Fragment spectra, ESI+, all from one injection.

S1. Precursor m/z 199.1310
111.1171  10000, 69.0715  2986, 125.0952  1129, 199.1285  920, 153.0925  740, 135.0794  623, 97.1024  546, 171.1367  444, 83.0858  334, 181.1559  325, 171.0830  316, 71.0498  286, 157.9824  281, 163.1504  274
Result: The ion is C11H19O3+. RT = 16.8 min.
Fragment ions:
- 69.0715 = C5H9+
- 97.1024 = C7H13+
- 111.1171 = C8H15+ (loss of C3H4O3)
- 125.0952 = C8H13O+ (loss of C3H6O2)
- 135.0794 = C9H11O+ (loss of C2H8O2)
- 153.0925 = C9H13O2+ (loss of C2H6O)
- 171.1367 = C10H19O2+ (loss of CO)

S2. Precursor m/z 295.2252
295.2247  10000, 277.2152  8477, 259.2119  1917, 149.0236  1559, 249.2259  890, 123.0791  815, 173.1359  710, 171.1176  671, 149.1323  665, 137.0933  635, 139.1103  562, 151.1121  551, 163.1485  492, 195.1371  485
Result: The ion is C18H31O3+. RT = 18.2 min.
Fragment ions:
- 123.0791 = C8H11O+
- 139.1103 = C9H15O+
- 149.1323 = C11H17+
- 151.1121 = C10H15O+
- 163.1485 = C12H19+
- 195.1371 = C12H19O2+
- 277.2152 = C18H29O2+ (loss of H2O)
- 295.2247 = C18H31O3+ precursor

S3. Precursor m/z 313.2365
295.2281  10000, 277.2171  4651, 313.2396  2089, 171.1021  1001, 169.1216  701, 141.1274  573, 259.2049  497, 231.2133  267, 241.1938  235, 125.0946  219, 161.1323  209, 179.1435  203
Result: The ion is C18H33O4+. This ion alone may not settle the call. RT = 17.2 min.
Fragment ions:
- 141.1274 = C9H17O+
- 169.1216 = C10H17O2+
- 171.1021 = C9H15O3+
- 259.2049 = C18H27O+ (loss of 3 H2O)
- 277.2171 = C18H29O2+ (loss of 2 H2O)
- 295.2281 = C18H31O3+ (loss of H2O)
- 313.2396 = C18H33O4+ precursor

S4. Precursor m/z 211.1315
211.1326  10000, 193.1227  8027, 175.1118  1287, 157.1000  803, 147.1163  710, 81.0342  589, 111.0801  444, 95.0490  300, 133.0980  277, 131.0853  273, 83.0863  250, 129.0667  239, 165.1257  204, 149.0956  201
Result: Likely formula C12H18O3 ([M+H]+, ion C12H19O3+). RT = 17.1 min.
Ranked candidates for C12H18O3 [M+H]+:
- 2-furan-octanoic acid, O=C(O)CCCCCCCc1ccco1, p=0.15
- 7-(3-oxocyclopenten-1-yl)heptanoic acid, O=C(O)CCCCCCC1=CC(=O)CC1, p=0.05
- not listed, p=0.80
Fragment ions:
- 81.0342 = C5H5O+
- 111.0801 = C7H11O+
- 147.1163 = C11H15+ (loss of CH2O2 + H2O)
- 157.1000 = C12H13+ (loss of 3 H2O)
- 175.1118 = C12H15O+ (loss of 2 H2O)
- 193.1227 = C12H17O2+ (loss of H2O)
- 211.1326 = C12H19O3+ precursor

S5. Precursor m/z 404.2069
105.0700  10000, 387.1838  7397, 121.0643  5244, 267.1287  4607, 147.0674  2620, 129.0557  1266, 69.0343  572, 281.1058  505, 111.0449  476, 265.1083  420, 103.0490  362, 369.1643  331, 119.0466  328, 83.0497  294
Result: The ion is C22H30NO6+. RT = 18.4 min.
Fragment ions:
- 69.0343 = C4H5O+
- 105.0700 = C8H9+
- 111.0449 = C6H7O2+
- 121.0643 = C8H9O+
- 129.0557 = C6H9O3+
- 265.1083 = C14H17O5+
- 281.1058 = C14H17O6+
- 387.1838 = C22H27O6+ (loss of NH3)

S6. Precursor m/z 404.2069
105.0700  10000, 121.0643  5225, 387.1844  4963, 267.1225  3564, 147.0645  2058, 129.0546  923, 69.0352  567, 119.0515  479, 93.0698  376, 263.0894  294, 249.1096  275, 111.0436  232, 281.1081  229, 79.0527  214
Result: Likely formula C22H26O6 ([M+NH4]+, ion C22H30NO6+). RT = 17.9 min.
Ranked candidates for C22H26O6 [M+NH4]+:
- Cc1ccc(C2OC3COC(c4ccc(C)cc4)OC3C(C(O)CO)O2)cc1, p=0.47
- Cc1cccc(C2OC3COC(c4cccc(C)c4)OC3C(C(O)CO)O2)c1, p=0.06
- Cc1ccccc1C1OC2COC(c3ccccc3C)OC2C(C(O)CO)O1, p=0.05
- Cc1ccc(C2OCC(C3OC(c4ccc(C)cc4)OC3C(O)CO)O2)cc1, p=0.04
- not listed, p=0.38
Fragment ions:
- 69.0352 = C4H5O+
- 105.0700 = C8H9+
- 121.0643 = C8H9O+
- 129.0546 = C6H9O3+
- 147.0645 = C6H11O4+
- 267.1225 = C14H19O5+
- 387.1844 = C22H27O6+ (loss of NH3)

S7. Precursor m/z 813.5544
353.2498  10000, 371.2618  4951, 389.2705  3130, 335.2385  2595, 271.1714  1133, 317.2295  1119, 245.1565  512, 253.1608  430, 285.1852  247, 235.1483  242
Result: The ion is C48H77O10+. RT = 16.8 min.
Fragment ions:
- 245.1565 = C16H21O2+
- 253.1608 = C18H21O+
- 271.1714 = C18H23O2+
- 335.2385 = C24H31O+
- 371.2618 = C24H35O3+
- 389.2705 = C24H37O4+

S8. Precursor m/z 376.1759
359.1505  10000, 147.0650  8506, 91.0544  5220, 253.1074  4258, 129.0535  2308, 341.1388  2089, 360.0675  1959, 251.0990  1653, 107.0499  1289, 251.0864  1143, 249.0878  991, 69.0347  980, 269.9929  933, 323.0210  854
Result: Likely formula C20H22O6 ([M+NH4]+, ion C20H26NO6+). RT = 17.0 min.
Ranked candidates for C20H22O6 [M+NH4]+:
- OCC(O)C1OC(c2ccccc2)OC2COC(c3ccccc3)OC21, p=0.16
- OCC1OC(c2ccccc2)OC2COC(c3ccccc3)OC2C1O, p=0.06
- OCC1OC(c2ccccc2)OCC2OC(c3ccccc3)OC2C1O, p=0.05
- OC1COC(c2ccccc2)OCC2OC(c3ccccc3)OC2C1O, p=0.05
- OCC1OC(c2ccccc2)OC2C(CO)OC(c3ccccc3)OC12, p=0.04
- not listed, p=0.64
Fragment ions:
- 69.0347 = C4H5O+
- 91.0544 = C7H7+
- 107.0499 = C7H7O+
- 129.0535 = C6H9O3+
- 147.0650 = C6H11O4+
- 253.1074 = C13H17O5+
- 341.1388 = C20H21O5+ (loss of H2O + NH3)
- 359.1505 = C20H23O6+ (loss of NH3)

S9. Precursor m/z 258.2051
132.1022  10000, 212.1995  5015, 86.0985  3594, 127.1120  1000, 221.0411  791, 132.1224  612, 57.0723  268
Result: Likely formula C14H27NO3 ([M+H]+, ion C14H28NO3+). Class: Carboxylic acids and derivatives. RT = 18.4 min.
Ranked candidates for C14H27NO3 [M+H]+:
- Leu-C8:0, CCCCCCCC(=O)NC(CC(C)C)C(=O)O, p=0.14
- 3-methyl-2-(octanoylamino)pentanoic acid, CCCCCCCC(=O)NC(C(=O)O)C(C)CC (in silico), p=0.06
- not listed, p=0.80
Fragment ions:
- 127.1120 = C8H15O+
- 132.1022 = C6H14NO2+
- 212.1995 = C13H26NO+ (loss of CH2O2)

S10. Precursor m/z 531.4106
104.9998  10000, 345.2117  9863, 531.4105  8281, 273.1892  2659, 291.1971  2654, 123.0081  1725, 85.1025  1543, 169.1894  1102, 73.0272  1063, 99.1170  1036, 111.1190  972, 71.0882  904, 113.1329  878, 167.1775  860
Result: [M+H]+ of C30H58O5S: CCCCCCCCCCCCOC(=O)CCSCCC(=O)OCCCCCCC(O)CCCCC, or an isomer much like it. RT = 27.6 min.
Ranked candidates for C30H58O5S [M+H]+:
- Didodecyl 3,3'-sulphinylbispropionate, CCCCCCCCCCCCOC(=O)CC[S+]([O-])CCC(=O)OCCCCCCCCCCCC, p=0.21
- CCCCCCCCCCCCOC(=O)CCSCCC(=O)OCCCCCCC(O)CCCCC, p=0.12
- not listed, p=0.67
Fragment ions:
- 73.0272 = C3H5O2+
- 85.1025 = C6H13+
- 99.1170 = C7H15+
- 104.9998 = C3H5O2S+
- 113.1329 = C8H17+
- 273.1892 = C15H29O2S+
- 345.2117 = C18H33O4S+
- 531.4105 = C30H59O5S+ precursor

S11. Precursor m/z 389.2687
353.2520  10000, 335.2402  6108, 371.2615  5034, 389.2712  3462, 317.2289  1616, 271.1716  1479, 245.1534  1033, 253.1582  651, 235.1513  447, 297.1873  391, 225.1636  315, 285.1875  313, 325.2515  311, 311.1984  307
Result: The ion is C24H37O4+. Class: Steroids and steroid derivatives. RT = 16.8 min.
Ranked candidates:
- 7-Ketodeoxycholic acid, CC(CCC(=O)O)C1CCC2C3C(=O)CC4CC(O)CCC4(C)C3CC(O)C12C as [M+H-H2O]+, p=0.30
- 9(11),(5beta)-Cholenic acid-3alpha-ol-12-one, CC(CCC(=O)O)C1CCC2C3CCC4CC(O)CCC4(C)C3=CC(=O)C12C as [M+H]+, p=0.07
- not listed, p=0.63
Fragment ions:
- 245.1534 = C16H21O2+
- 271.1716 = C18H23O2+
- 317.2289 = C24H29+ (loss of H8O4)
- 335.2402 = C24H31O+ (loss of 3 H2O)
- 353.2520 = C24H33O2+ (loss of 2 H2O)
- 371.2615 = C24H35O3+ (loss of H2O)
- 389.2712 = C24H37O4+ precursor

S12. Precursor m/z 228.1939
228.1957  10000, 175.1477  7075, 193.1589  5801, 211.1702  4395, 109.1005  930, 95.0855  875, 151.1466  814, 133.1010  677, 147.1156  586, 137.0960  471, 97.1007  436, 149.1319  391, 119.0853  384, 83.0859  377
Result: The ion is C13H26NO2+. RT = 17.1 min.
Fragment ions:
- 83.0859 = C6H11+
- 95.0855 = C7H11+
- 97.1007 = C7H13+
- 109.1005 = C8H13+
- 119.0853 = C9H11+
- 133.1010 = C10H13+ (loss of C3H13NO2)
- 147.1156 = C11H15+ (loss of C2H11NO2)
- 149.1319 = C11H17+ (loss of C2H9NO2)
- 151.1466 = C11H19+ (loss of C2H7NO2)
- 175.1477 = C13H19+ (loss of 2 H2O + NH3)
- 193.1589 = C13H21O+ (loss of H2O + NH3)
- 211.1702 = C13H23O2+ (loss of NH3)
- 228.1957 = C13H26NO2+ precursor

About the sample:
Organism or sample type: Aspergillus sydowii
Mass spectrometer: TripleTOF 5600
Study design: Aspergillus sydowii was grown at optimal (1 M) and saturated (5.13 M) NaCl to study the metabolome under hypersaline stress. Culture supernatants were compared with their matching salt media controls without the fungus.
Sample metadata: treatment: 5.13 M NaCl; strain: EXF-12860; method: TripleTOF 5600+ positive, Phenyl-Hexyl nanoLC; material: culture supernatant; time: 4 days
Study: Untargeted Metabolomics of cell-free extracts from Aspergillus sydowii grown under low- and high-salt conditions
